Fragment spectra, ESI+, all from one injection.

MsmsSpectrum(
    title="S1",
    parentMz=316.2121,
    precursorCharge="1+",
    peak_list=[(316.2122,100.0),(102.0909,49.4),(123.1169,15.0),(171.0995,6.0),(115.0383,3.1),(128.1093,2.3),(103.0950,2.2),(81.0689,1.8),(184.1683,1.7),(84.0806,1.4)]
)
Fragment formulas: 123.1169 C9H15+, 115.0383 C5H7O3+, 102.0909 C5H12NO+. C16H30NO5+; most likely C16H29NO5 as [M+H]+. No structure assigned. Likely class: Fatty Acyls. Elutes at 2.6 min.
Candidates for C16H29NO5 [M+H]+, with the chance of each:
- COC(=O)CCC(=O)OCCN1C(C)(C)CC(O)CC1(C)C 10%
- CC1(C)CC(OC(=O)CCCC(=O)O)CC(C)(C)N1CCO (in silico) 3%
- COC(=O)CCC(=O)OC1CC(C)(C)N(CCO)C(C)(C)C1 (in silico) 3%
- something else 84%

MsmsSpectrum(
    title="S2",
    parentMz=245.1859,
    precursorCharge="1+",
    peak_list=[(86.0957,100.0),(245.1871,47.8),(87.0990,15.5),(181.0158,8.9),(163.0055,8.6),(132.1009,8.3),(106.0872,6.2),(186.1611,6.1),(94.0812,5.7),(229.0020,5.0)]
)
C12H25N2O3+; most likely C12H24N2O3 as [M+H]+. No structure assigned. Likely class: Carboxylic acids and derivatives. Elutes at 2.6 min.
Candidates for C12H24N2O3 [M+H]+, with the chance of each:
- Leucylleucine, CC(C)CC(N)C(=O)NC(CC(C)C)C(=O)O 26%
- H-Leu-Ile-OH, CCC(C)C(NC(=O)C(N)CC(C)C)C(=O)O 8%
- H-Ile-Leu-OH, CCC(C)C(N)C(=O)NC(CC(C)C)C(=O)O 3%
- something else 63%

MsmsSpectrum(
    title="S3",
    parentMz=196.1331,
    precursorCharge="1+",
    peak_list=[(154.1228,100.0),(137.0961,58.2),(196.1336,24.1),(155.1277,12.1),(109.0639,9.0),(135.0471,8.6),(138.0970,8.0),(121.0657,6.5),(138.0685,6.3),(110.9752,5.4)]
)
Peaks explained: 154.1228 C9H16NO+, 137.0961 C9H13O+, 109.0639 C7H9O+. Composition C11H18NO2+; not identified further. Elutes at 3.2 min.

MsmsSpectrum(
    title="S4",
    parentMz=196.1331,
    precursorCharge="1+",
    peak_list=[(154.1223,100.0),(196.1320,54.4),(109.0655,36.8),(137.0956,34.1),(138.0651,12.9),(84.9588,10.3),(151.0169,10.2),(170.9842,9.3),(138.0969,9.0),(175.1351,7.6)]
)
Main product ions: 154.1223 C9H16NO+, 137.0956 C9H13O+, 109.0655 C7H9O+. Composition C11H18NO2+; not identified further. Elutes at 3.2 min.

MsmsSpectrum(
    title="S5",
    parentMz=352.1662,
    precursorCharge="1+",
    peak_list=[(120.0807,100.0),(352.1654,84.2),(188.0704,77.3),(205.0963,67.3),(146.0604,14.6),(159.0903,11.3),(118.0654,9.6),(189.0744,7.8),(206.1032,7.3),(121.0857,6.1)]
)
Marker ions: 120.0807 phenylalanine immonium. C20H21N3O3, [M+H]+: H-phe-trp-oh or an isomer (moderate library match). NC(Cc1ccccc1)C(=O)NC(Cc1c[nH]c2ccccc12)C(=O)O. Elutes at 3.3 min.

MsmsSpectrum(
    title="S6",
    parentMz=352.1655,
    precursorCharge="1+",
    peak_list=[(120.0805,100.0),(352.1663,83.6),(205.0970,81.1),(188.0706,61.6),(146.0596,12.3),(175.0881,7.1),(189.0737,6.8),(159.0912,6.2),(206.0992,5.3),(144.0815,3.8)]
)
Diagnostic: 120.0805 phenylalanine immonium. [M+H]+ of H-phe-trp-oh (C20H21N3O3); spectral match. O=C(NC(Cc1c[nH]c2ccccc12)C(=O)O)C(N)Cc1ccccc1. Elutes at 3.3 min.

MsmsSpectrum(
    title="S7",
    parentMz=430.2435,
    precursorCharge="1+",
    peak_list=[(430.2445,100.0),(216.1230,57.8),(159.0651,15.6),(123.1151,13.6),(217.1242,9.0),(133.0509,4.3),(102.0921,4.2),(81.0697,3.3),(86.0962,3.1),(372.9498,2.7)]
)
Fragment formulas: 216.1230 C10H18NO4+, 159.0651 C7H11O4+, 102.0921 C5H12NO+, 86.0962 C5H12N+, 81.0697 C6H9+. C21H36NO8+; most likely C21H35NO8 as [M+H]+. No structure assigned. Elutes at 3.4 min.
Candidates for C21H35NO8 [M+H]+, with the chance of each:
- COC(=O)CCC(=O)OCCN1C(C)(C)CC(OC(=O)CCC(=O)OC)CC1(C)C 51%
- something else 49%

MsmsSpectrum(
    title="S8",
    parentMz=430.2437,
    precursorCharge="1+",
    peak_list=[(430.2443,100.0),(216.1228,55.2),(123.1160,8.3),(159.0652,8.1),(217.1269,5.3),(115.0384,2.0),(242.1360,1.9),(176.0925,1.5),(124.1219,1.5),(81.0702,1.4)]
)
Fragment formulas: 216.1228 C10H18NO4+, 123.1160 C9H15+. C21H36NO8+; most likely C21H35NO8 as [M+H]+. No structure assigned. Likely class: Carboxylic acids and derivatives. Elutes at 3.4 min.
Candidates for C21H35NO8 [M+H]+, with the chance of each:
- COC(=O)CCC(=O)OCCN1C(C)(C)CC(OC(=O)CCC(=O)OC)CC1(C)C 55%
- something else 45%

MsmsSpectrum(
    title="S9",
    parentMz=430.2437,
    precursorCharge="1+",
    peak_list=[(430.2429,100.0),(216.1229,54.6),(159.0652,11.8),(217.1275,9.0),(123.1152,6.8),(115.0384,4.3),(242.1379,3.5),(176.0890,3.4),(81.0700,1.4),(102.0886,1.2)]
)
Fragment formulas: 242.1379 C12H20NO4+, 216.1229 C10H18NO4+, 159.0652 C7H11O4+, 115.0384 C5H7O3+. C21H36NO8+; most likely C21H35NO8 as [M+H]+. No structure assigned. Likely class: Carboxylic acids and derivatives. Elutes at 3.4 min.
Candidates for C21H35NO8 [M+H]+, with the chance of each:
- COC(=O)CCC(=O)OCCN1C(C)(C)CC(OC(=O)CCC(=O)OC)CC1(C)C 54%
- something else 46%

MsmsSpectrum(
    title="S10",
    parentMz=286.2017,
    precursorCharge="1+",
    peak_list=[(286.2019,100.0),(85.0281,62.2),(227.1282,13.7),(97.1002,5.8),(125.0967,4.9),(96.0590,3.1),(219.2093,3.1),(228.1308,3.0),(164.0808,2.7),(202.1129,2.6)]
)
Lipid: CAR 8:1 (C15H27NO4, [M+H]+). Elutes at 3.7 min.

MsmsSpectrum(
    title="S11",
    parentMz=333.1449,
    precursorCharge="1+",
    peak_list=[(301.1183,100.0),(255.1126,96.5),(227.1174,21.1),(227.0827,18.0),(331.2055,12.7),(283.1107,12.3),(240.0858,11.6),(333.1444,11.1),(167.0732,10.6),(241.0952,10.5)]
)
C17H21N2O5+; most likely C17H20N2O5 as [M+H]+. No structure assigned. Elutes at 3.9 min.

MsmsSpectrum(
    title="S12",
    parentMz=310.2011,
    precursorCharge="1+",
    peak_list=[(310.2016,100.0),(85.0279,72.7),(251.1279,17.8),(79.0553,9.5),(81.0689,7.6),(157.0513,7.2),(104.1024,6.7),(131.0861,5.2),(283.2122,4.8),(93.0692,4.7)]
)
Fragment formulas: 251.1279 C14H19O4+, 131.0861 C10H11+, 93.0692 C7H9+, 85.0279 C4H5O2+, 81.0689 C6H9+. Composition C17H28NO4+; not identified further. Likely class: Fatty Acyls. Elutes at 4.1 min.

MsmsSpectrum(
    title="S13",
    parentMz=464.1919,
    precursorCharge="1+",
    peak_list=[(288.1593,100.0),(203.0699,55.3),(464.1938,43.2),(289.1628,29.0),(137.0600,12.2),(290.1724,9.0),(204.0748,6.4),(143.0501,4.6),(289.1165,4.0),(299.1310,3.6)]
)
Peaks explained: 288.1593 C17H22NO3+, 203.0699 C12H11O3+, 137.0600 C8H9O2+. C23H30NO9+; most likely C23H29NO9 as [M+H]+. No structure assigned. Likely class: Organooxygen compounds. Elutes at 4.3 min.
Candidates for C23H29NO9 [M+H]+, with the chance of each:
- COc1cc(C=CC=CC(=O)N2CCCCC2)ccc1OC1OC(C(=O)O)C(O)C(O)C1O (in silico) 20%
- something else 80%

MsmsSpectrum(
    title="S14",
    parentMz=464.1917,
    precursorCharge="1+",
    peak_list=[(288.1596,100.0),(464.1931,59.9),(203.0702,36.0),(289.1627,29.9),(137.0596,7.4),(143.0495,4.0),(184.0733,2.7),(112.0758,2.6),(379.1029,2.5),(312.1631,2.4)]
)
C23H30NO9+; most likely C23H29NO9 as [M+H]+. No structure assigned. Likely class: Organooxygen compounds. Elutes at 4.3 min.
Candidates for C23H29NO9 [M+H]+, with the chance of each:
- COc1cc(C=CC=CC(=O)N2CCCCC2)ccc1OC1OC(C(=O)O)C(O)C(O)C1O (in silico) 20%
- something else 80%

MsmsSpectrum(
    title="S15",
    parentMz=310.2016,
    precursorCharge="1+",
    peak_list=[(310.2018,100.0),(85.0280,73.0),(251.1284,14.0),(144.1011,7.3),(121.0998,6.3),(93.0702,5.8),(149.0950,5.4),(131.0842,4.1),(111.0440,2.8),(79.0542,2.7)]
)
CAR 10:3, C17H27NO4, [M+H]+; acylcarnitine by its class-specific fragments. Elutes at 4.4 min.

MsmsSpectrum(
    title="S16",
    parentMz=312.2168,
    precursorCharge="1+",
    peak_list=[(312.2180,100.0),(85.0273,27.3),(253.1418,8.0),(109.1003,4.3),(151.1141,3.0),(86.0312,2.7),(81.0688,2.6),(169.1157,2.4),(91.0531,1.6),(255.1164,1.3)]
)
Lipid: CAR 10:2 (C17H29NO4, [M+H]+). Double-bond position and branching are not determined. Elutes at 4.6 min.

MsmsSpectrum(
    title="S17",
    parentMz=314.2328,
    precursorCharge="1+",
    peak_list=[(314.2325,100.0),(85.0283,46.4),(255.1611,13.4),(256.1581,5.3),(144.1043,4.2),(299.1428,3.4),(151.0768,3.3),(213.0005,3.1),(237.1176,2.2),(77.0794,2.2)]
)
Composition C17H32NO4+; not identified further. Elutes at 4.9 min.

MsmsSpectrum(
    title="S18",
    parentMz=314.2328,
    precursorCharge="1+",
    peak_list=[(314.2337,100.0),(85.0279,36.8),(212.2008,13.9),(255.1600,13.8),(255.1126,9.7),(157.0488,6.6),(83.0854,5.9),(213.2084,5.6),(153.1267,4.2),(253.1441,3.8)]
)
Main product ions: 212.2008 C13H26NO+, 157.0488 C7H9O4+, 85.0279 C4H5O2+. acylcarnitine; CAR 10:1; C17H31NO4; [M+H]+. Elutes at 5.0 min.

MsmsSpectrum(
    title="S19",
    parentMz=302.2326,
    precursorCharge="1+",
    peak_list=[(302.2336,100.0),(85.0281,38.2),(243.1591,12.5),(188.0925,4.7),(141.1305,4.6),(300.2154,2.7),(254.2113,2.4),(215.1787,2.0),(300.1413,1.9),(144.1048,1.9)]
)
Main product ions: 254.2113 C15H28NO2+, 243.1591 C13H23O4+, 85.0281 C4H5O2+. Composition C16H32NO4+; not identified further. Likely class: Fatty Acyls. Elutes at 5.0 min.

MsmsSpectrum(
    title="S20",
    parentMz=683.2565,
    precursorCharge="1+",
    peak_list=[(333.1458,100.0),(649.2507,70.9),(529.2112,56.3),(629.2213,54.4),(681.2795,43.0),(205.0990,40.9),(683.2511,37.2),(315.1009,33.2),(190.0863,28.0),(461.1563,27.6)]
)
Ion C32H37F2N8O5S+; neutral C32H36F2N8O5S, RDBE 18; structure open. Elutes at 5.0 min.

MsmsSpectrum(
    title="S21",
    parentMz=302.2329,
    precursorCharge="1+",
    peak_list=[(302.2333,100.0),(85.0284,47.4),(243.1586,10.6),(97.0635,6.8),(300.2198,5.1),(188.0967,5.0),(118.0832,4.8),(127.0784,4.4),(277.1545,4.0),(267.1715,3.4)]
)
Composition C16H32NO4+; not identified further. Likely class: Fatty Acyls. Elutes at 5.0 min.

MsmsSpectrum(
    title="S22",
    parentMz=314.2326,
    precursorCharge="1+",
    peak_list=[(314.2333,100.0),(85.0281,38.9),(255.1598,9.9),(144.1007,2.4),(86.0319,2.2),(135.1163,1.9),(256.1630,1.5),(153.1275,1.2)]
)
Peaks explained: 144.1007 C7H14NO2+, 85.0281 C4H5O2+. CAR 10:1, C17H31NO4, [M+H]+; acylcarnitine by its class-specific fragments. Elutes at 5.0 min.

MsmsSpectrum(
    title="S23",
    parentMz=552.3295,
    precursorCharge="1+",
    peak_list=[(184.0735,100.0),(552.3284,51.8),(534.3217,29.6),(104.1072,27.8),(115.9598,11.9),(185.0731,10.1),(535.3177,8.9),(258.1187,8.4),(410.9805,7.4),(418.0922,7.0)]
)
Composition C26H51NO9P+; not identified further. Elutes at 5.3 min.

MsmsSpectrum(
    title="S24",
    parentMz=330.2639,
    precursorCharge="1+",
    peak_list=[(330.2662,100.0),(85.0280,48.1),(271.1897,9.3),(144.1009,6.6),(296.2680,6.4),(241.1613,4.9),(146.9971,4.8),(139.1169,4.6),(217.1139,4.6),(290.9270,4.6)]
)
acylcarnitine; CAR 11:0; C18H35NO4; [M+H]+. Elutes at 5.8 min.

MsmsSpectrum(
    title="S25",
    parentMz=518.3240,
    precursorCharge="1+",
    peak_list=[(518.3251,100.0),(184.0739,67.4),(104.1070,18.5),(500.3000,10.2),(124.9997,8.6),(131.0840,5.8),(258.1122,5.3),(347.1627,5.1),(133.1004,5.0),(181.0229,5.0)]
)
Level 3: LPC 18:3 | C26H48NO7P | [M+H]+. The chain is known only by its carbons and double bonds. Elutes at 5.8 min.

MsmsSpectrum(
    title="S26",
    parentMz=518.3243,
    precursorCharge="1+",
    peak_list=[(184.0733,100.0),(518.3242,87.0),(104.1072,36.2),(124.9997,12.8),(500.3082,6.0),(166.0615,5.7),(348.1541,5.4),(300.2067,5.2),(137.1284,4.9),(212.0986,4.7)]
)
Fragments are those of a lysophosphatidylcholine. Mass fits LPC 18:3, C26H48NO7P, as [M+H]+. Elutes at 5.8 min.

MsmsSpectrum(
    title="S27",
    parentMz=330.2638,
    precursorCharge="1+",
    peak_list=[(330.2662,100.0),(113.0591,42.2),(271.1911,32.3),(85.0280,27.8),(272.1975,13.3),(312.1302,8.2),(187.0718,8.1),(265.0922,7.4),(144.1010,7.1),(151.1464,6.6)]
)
Fragment formulas: 144.1010 C7H14NO2+, 113.0591 C6H9O2+, 85.0280 C4H5O2+. CAR 11:0, C18H35NO4, [M+H]+; acylcarnitine by its class-specific fragments. Elutes at 5.8 min.

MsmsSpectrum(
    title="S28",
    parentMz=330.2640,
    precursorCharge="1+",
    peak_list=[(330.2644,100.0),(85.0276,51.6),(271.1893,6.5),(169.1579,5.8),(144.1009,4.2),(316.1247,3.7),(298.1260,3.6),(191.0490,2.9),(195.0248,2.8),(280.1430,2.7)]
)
Level 3: CAR 11:0 | C18H35NO4 | [M+H]+. Elutes at 6.0 min.

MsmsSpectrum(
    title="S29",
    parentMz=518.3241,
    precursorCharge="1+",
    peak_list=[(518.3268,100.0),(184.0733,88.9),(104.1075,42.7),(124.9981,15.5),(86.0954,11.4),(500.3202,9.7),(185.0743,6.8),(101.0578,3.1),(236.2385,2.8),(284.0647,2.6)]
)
Fragments: 184.0733 C5H15NO4P+, 104.1075 C5H14NO+, 86.0954 C5H12N+. Lipid: LPC 18:3 (C26H48NO7P, [M+H]+). Elutes at 6.1 min.

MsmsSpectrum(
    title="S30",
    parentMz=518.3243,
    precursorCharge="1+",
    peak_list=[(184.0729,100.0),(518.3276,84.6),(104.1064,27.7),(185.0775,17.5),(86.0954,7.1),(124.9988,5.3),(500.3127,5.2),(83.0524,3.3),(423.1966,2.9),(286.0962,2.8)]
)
[M+H]+ of LPC 18:3, C26H48NO7P (rule-based lipid annotation). Elutes at 6.1 min.

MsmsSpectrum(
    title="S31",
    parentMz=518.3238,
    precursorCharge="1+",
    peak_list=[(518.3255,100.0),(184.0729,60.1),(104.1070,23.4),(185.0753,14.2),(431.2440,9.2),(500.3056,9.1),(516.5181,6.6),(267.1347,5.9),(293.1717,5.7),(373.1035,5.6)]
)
Main product ions: 267.1347 C11H24O5P+, 184.0729 C5H15NO4P+, 104.1070 C5H14NO+. Level 3: LPC 18:3 | C26H48NO7P | [M+H]+. Elutes at 6.1 min.

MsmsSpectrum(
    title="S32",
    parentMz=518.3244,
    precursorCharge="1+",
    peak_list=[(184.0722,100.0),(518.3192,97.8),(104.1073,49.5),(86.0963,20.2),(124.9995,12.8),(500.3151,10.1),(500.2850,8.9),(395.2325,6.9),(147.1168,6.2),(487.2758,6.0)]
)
LPC 18:3, C26H48NO7P, [M+H]+; lysophosphatidylcholine by its class-specific fragments. Elutes at 6.2 min.

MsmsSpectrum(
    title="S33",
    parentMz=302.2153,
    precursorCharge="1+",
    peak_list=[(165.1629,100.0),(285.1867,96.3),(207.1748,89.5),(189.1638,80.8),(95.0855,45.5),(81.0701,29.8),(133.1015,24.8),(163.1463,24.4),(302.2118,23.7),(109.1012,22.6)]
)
Composition C16H32NO2S+; not identified further. Elutes at 6.2 min.

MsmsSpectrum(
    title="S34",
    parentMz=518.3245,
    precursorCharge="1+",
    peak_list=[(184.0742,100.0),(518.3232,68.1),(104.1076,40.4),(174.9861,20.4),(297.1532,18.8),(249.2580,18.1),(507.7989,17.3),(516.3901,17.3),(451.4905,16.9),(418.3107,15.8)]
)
lysophosphatidylcholine; LPC 18:3; C26H48NO7P; [M+H]+. Elutes at 6.2 min.

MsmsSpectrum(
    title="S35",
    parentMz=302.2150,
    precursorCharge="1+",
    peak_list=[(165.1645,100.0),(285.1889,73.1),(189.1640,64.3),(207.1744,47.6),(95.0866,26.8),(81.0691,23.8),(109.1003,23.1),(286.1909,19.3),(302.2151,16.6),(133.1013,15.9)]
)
Fragment formulas: 285.1889 C16H29O2S+, 207.1744 C14H23O+, 189.1640 C14H21+, 165.1645 C12H21+. Composition C16H32NO2S+; not identified further. Elutes at 6.2 min.

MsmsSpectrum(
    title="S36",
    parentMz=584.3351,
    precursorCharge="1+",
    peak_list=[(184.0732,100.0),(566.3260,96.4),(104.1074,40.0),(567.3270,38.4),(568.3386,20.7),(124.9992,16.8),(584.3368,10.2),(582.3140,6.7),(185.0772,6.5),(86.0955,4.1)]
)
Fragment formulas: 184.0732 C5H15NO4P+, 124.9992 C2H6O4P+, 104.1074 C5H14NO+, 86.0955 C5H12N+. C30H51NO8P+; most likely C30H50NO8P as [M+H]+. No structure assigned. Likely class: Glycerophospholipids. Elutes at 6.3 min.

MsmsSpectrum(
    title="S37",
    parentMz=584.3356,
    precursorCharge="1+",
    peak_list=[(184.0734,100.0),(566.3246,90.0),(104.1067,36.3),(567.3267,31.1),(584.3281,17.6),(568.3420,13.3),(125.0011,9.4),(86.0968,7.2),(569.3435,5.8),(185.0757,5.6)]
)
Fragments: 566.3246 C30H49NO7P+, 184.0734 C5H15NO4P+, 104.1067 C5H14NO+, 86.0968 C5H12N+. C30H51NO8P+; most likely C30H50NO8P as [M+H]+. No structure assigned. Likely class: Glycerophospholipids. Elutes at 6.3 min.

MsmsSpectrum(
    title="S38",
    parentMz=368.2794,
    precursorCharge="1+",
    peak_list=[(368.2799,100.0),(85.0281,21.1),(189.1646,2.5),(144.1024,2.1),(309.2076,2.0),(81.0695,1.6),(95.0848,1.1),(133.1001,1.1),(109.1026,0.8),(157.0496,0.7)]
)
Composition C21H38NO4+; not identified further. Elutes at 6.4 min.

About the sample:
Organism or sample type: Homo sapiens
Acquired on: maXis 4G
Preparation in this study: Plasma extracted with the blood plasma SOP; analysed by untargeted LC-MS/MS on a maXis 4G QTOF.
Clinical group: healthy
Material: blood plasma
Title: Nobel twin study blood plasma
